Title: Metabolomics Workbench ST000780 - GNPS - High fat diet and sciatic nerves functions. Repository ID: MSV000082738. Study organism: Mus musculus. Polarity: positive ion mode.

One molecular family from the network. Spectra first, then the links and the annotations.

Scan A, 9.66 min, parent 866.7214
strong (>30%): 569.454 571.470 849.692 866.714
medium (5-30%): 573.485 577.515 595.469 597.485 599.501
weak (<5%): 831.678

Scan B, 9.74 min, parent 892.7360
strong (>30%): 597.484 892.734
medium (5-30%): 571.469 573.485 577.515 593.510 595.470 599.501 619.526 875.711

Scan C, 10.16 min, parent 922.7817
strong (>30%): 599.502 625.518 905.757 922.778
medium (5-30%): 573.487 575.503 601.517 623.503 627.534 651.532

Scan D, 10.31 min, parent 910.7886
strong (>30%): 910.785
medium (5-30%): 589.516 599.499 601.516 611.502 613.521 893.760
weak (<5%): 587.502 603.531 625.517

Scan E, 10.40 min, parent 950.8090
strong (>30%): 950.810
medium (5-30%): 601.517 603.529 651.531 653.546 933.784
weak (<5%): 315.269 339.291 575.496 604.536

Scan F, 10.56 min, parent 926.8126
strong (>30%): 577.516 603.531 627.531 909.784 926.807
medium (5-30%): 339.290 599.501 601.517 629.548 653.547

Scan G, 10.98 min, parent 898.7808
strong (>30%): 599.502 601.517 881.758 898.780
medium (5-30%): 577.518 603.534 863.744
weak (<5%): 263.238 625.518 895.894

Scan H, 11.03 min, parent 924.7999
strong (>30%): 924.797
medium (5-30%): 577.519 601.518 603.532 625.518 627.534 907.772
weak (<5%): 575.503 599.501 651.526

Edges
H = C +H2 (2.018)
C = G +C2 (24.001)
C = A +C4H8 (56.060)
C = B +C2H6 (30.046)
F = H +H2 (2.013)
E = H +C2H2 (26.009)
H = D +CH2 (14.011)

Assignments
C: triacylglycerol; TG 56:7; C59H100O6; [M+NH4]+.
H: Composition C59H106NO6+; not identified further.
G: triacylglycerol; TG 54:5; C57H100O6; [M+NH4]+.
A: [M+NH4]+ of TG 52:7, C55H92O6 (rule-based lipid annotation).
B: [M+NH4]+ of TG 54:8, C57H94O6 (rule-based lipid annotation).
F: Lipid: TG 56:5 (C59H104O6, [M+NH4]+).
E: Lipid: TG 58:7 (C61H104O6, [M+NH4]+).
D: [M+NH4]+ of TG 55:6, C58H100O6 (rule-based lipid annotation).
